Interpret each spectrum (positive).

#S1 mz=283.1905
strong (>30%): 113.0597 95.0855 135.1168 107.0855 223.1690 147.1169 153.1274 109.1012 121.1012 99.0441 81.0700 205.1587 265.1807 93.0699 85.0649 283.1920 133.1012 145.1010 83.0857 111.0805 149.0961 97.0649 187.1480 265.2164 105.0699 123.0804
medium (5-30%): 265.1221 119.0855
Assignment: Composition C16H27O4+; not identified further. Elutes at 9.9 min.
Assigned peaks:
- m/z 283.1920 C16H27O4+ (precursor)
- m/z 265.1807 C16H25O3+
- m/z 223.1690 C14H23O2+
- m/z 205.1587 C14H21O+
- m/z 187.1480 C14H19+
- m/z 153.1274 C10H17O+
- m/z 149.0961 C10H13O+
- m/z 147.1169 C11H15+
- m/z 145.1010 C11H13+
- m/z 135.1168 C10H15+
- m/z 119.0855 C9H11+
- m/z 113.0597 C6H9O2+
- m/z 111.0805 C7H11O+
- m/z 109.1012 C8H13+
- m/z 107.0855 C8H11+
- m/z 105.0699 C8H9+
- m/z 99.0441 C5H7O2+
- m/z 97.0649 C6H9O+
- m/z 95.0855 C7H11+
- m/z 93.0699 C7H9+
- m/z 85.0649 C5H9O+
- m/z 83.0857 C6H11+
- m/z 81.0700 C6H9+

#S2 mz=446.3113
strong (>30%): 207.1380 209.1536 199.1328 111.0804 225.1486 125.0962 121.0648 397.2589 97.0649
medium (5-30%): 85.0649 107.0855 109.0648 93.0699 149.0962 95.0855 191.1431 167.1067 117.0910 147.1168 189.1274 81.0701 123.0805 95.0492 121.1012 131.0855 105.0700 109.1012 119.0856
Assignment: Likely formula C23H40O7 ([M+NH4]+, ion C23H44NO7+). Elutes at 9.9 min.
Assigned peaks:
- m/z 397.2589 C22H37O6+
- m/z 225.1486 C13H21O3+
- m/z 209.1536 C13H21O2+
- m/z 207.1380 C13H19O2+
- m/z 199.1328 C11H19O3+
- m/z 191.1431 C13H19O+
- m/z 189.1274 C13H17O+
- m/z 167.1067 C10H15O2+
- m/z 149.0962 C10H13O+
- m/z 147.1168 C11H15+
- m/z 131.0855 C10H11+
- m/z 125.0962 C8H13O+
- m/z 121.0648 C8H9O+
- m/z 119.0856 C9H11+
- m/z 117.0910 C6H13O2+
- m/z 111.0804 C7H11O+
- m/z 109.1012 C8H13+
- m/z 109.0648 C7H9O+
- m/z 107.0855 C8H11+
- m/z 105.0700 C8H9+
- m/z 97.0649 C6H9O+
- m/z 95.0855 C7H11+
- m/z 95.0492 C6H7O+
- m/z 93.0699 C7H9+
- m/z 85.0649 C5H9O+
- m/z 81.0701 C6H9+

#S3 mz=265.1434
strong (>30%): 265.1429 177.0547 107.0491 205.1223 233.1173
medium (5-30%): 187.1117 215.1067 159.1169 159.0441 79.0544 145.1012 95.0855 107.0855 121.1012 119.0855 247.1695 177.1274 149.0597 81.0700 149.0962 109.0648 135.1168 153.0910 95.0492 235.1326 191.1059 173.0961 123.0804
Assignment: Composition C15H21O4+; not identified further. Elutes at 9.9 min.
Assigned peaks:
- m/z 265.1429 C15H21O4+ (precursor)
- m/z 235.1326 C14H19O3+
- m/z 233.1173 C14H17O3+
- m/z 215.1067 C14H15O2+
- m/z 205.1223 C13H17O2+
- m/z 191.1059 C12H15O2+
- m/z 187.1117 C13H15O+
- m/z 177.1274 C12H17O+
- m/z 177.0547 C10H9O3+
- m/z 173.0961 C12H13O+
- m/z 159.1169 C12H15+
- m/z 153.0910 C9H13O2+
- m/z 149.0962 C10H13O+
- m/z 149.0597 C9H9O2+
- m/z 145.1012 C11H13+
- m/z 135.1168 C10H15+
- m/z 119.0855 C9H11+
- m/z 109.0648 C7H9O+
- m/z 107.0855 C8H11+
- m/z 107.0491 C7H7O+
- m/z 95.0855 C7H11+
- m/z 95.0492 C6H7O+
- m/z 81.0700 C6H9+
- m/z 79.0544 C6H7+

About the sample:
Source given for the study: environmental samples
Acquired on: Q Exactive
Study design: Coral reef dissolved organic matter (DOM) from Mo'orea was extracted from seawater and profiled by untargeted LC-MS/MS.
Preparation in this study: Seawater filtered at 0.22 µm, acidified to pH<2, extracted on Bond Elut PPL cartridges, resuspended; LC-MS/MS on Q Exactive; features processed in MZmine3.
Setting: coral reef, Mo'orea
Material: seawater DOM (PPL extract)
Method: Q Exactive LC-MS/MS, PPL extract
Title: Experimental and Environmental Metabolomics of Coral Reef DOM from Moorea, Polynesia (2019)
